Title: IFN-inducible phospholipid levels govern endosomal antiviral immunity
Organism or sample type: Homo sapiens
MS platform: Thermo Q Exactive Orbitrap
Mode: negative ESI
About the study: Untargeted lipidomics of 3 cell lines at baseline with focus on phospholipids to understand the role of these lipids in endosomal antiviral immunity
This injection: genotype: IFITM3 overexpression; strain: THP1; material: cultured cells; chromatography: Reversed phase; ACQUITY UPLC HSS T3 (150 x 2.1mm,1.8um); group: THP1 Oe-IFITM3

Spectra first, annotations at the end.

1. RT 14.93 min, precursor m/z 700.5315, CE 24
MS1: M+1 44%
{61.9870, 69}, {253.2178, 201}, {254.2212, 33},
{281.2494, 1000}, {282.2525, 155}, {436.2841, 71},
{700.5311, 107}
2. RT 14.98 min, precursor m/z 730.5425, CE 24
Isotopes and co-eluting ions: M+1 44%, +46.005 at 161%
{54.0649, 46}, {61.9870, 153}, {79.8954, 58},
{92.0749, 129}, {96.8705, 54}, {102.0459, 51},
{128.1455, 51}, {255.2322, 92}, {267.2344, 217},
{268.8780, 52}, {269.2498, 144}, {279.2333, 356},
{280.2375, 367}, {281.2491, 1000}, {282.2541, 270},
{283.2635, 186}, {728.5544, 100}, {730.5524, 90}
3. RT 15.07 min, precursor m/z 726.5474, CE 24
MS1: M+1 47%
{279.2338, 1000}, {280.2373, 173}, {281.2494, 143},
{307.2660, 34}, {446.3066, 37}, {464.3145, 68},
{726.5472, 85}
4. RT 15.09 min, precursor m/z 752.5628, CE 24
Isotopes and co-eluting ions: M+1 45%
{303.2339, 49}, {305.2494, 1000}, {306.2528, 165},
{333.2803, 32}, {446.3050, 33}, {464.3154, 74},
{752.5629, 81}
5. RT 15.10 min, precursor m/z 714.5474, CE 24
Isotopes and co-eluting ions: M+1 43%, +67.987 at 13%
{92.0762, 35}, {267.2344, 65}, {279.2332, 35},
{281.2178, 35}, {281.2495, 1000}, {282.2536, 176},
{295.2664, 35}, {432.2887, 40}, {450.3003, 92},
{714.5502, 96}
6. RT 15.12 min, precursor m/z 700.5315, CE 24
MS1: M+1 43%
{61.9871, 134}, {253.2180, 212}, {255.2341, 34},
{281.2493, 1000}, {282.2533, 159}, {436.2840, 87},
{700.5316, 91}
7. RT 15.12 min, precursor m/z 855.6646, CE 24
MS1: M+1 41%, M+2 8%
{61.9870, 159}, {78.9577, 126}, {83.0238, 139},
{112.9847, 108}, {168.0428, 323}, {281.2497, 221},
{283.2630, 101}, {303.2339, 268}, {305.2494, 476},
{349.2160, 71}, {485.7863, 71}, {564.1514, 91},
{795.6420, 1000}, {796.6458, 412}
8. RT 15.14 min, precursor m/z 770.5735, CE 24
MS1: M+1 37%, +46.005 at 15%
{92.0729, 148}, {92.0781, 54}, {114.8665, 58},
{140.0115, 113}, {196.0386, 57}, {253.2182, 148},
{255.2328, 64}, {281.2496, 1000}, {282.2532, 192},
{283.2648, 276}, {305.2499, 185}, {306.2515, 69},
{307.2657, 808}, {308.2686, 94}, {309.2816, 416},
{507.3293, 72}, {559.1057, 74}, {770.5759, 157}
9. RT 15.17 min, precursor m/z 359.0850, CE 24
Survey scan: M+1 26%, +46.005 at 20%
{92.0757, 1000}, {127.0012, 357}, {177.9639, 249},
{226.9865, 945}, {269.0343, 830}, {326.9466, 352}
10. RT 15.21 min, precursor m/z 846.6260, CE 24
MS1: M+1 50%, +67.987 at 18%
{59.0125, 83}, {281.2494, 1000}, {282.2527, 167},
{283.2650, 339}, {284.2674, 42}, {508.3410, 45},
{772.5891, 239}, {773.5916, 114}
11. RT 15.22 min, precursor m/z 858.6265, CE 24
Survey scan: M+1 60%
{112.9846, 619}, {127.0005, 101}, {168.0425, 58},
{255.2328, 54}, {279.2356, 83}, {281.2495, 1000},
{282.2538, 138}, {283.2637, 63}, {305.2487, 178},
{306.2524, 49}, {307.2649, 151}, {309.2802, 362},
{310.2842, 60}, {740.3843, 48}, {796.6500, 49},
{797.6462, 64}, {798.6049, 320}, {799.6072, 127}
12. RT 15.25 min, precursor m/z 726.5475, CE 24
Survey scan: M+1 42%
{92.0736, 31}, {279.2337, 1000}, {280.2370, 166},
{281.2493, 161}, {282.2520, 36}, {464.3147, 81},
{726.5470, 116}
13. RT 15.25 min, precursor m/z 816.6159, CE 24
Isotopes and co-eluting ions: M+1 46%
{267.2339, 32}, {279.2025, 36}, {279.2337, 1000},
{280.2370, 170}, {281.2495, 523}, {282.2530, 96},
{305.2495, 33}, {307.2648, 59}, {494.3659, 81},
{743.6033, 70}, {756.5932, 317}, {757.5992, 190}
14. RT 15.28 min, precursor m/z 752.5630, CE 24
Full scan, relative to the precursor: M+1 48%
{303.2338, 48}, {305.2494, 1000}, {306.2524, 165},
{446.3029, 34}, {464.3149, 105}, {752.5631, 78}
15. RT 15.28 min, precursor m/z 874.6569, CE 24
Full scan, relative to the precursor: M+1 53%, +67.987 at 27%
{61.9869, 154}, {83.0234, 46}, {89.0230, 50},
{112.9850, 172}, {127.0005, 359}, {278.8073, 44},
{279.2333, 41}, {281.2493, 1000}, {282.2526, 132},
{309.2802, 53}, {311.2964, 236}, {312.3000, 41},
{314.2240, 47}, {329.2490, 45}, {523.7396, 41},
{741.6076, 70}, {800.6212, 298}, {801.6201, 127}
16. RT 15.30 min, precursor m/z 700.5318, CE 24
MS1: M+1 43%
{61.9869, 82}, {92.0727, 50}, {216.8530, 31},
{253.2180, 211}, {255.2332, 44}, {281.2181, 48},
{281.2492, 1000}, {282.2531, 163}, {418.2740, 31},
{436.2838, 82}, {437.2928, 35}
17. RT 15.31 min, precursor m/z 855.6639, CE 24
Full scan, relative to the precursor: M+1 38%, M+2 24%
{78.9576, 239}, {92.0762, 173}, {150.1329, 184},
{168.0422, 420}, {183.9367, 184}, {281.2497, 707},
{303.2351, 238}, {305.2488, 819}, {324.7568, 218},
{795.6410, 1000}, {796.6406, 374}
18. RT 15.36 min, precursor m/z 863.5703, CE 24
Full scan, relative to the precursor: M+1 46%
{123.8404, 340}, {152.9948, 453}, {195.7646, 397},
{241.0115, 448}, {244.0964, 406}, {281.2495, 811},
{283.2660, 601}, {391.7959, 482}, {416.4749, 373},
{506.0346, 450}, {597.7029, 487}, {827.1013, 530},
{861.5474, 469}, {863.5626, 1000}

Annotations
1 (700.5315): C39H75NO7P-; most likely C39H76NO7P as [M-H]-. No structure assigned.
Peak assignments: 253.2178: C16H29O2-; 281.2494: C18H33O2-; 436.2841: C21H43NO6P-; 700.5311: C39H75NO7P- (precursor)
2 (730.5425): Composition C40H77NO8P-; not identified further.
Peak assignments: 128.1455: C8H18N-; 267.2344: C17H31O2-; 269.2498: C17H33O2-; 279.2333: C18H31O2-; 281.2491: C18H33O2-
3 (726.5474): Composition C41H77NO7P-; not identified further. (p = 1.00).
Peak assignments: 279.2338: C18H31O2-; 281.2494: C18H33O2-; 464.3145: C23H47NO6P-; 726.5472: C41H77NO7P- (precursor)
4 (752.5628): C43H79NO7P-; most likely C43H80NO7P as [M-H]-. No structure assigned. Class: Glycerophospholipids.
Peak assignments: 303.2339: C20H31O2-; 305.2494: C20H33O2-; 464.3154: C23H47NO6P-; 752.5629: C43H79NO7P- (precursor)
5 (714.5474): C40H77NO7P-; most likely C40H78NO7P as [M-H]-. No structure assigned.
Peak assignments: 267.2344: C17H31O2-; 281.2495: C18H33O2-; 432.2887: C22H43NO5P-; 450.3003: C22H45NO6P-; 714.5502: C40H77NO7P- (precursor)
6 (700.5315): Composition C39H75NO7P-; not identified further.
Peak assignments: 253.2180: C16H29O2-; 281.2493: C18H33O2-; 436.2840: C21H43NO6P-; 700.5316: C39H75NO7P- (precursor)
7 (855.6646): Lipid: SM 42:3;O2 (C47H91N2O6P, [M+HCOO]-).
Peak assignments: 168.0428: C4H11NO4P-; 281.2497: C18H33O2-; 303.2339: C20H31O2-; 305.2494: C20H33O2-; 349.2160: C17H34O5P-; 795.6420: C46H88N2O6P- (C2H4O2 lost)
8 (770.5735): phosphatidylethanolamine; PE 38:2; C43H82NO8P; [M-H]-.
Peak assignments: 140.0115: C2H7NO4P-; 196.0386: C5H11NO5P-; 253.2182: C16H29O2-; 255.2328: C16H31O2-; 281.2496: C18H33O2-; 283.2648: C18H35O2-; 305.2499: C20H33O2-; 307.2657: C20H35O2-; 770.5759: C43H81NO8P- (precursor)
9 (359.0850): Unknown.
10 (846.6260): Head-group and chain ions give phosphatidylcholine: PC 18:0_18:1, C44H86NO8P, [M+CH3COO]-.
Peak assignments: 281.2494: C18H33O2-; 283.2650: C18H35O2-; 508.3410: C25H51NO7P-; 772.5891: C43H83NO8P- (C3H6O2 lost)
11 (858.6265): Head-group and chain ions give phosphatidylcholine: PC 18:1_20:1, C46H88NO8P, [M+HCOO]-.
Peak assignments: 168.0425: C4H11NO4P-; 255.2328: C16H31O2-; 281.2495: C18H33O2-; 305.2487: C20H33O2-; 307.2649: C20H35O2-; 309.2802: C20H37O2-; 798.6049: C45H85NO8P- (C2H4O2 lost)
12 (726.5475): C41H77NO7P-; most likely C41H78NO7P as [M-H]-. No structure assigned. (p = 0.98).
Peak assignments: 279.2337: C18H31O2-; 281.2493: C18H33O2-; 464.3147: C23H47NO6P-; 726.5470: C41H77NO7P- (precursor)
13 (816.6159): C45H87NO9P-; most likely C44H86NO7P as [M+HCOO]-. No structure assigned.
Peak assignments: 279.2337: C18H31O2-; 281.2495: C18H33O2-; 307.2648: C20H35O2-; 756.5932: C43H83NO7P- (C2H4O2 lost)
14 (752.5630): C43H79NO7P-; most likely C43H80NO7P as [M-H]-. No structure assigned.
Peak assignments: 303.2338: C20H31O2-; 305.2494: C20H33O2-; 464.3149: C23H47NO6P-; 752.5631: C43H79NO7P- (precursor)
15 (874.6569): Lipid: PC 18:1_20:0 (C46H90NO8P, [M+CH3COO]-).
Peak assignments: 279.2333: C18H31O2-; 281.2493: C18H33O2-; 309.2802: C20H37O2-; 311.2964: C20H39O2-; 329.2490: C22H33O2-; 800.6212: C45H87NO8P- (C3H6O2 lost)
16 (700.5318): C39H75NO7P-; most likely C39H76NO7P as [M-H]-. No structure assigned.
Peak assignments: 92.0727: C3H10NO2-; 253.2180: C16H29O2-; 255.2332: C16H31O2-; 281.2492: C18H33O2-; 436.2838: C21H43NO6P-
17 (855.6639): Level 3: SM 42:3;O2 | C47H91N2O6P | [M+HCOO]-.
Peak assignments: 168.0422: C8H8O4-•; 281.2497: C18H33O2-; 305.2488: C20H33O2-; 795.6410: C46H88N2O6P- (C2H4O2 lost)
18 (863.5703): phosphatidylinositol; PI 18:0_18:1; C45H85O13P; [M-H]-.
Peak assignments: 241.0115: C6H10O8P-; 244.0964: C11H16O6-•; 281.2495: C18H33O2-; 863.5626: C45H84O13P- (precursor)
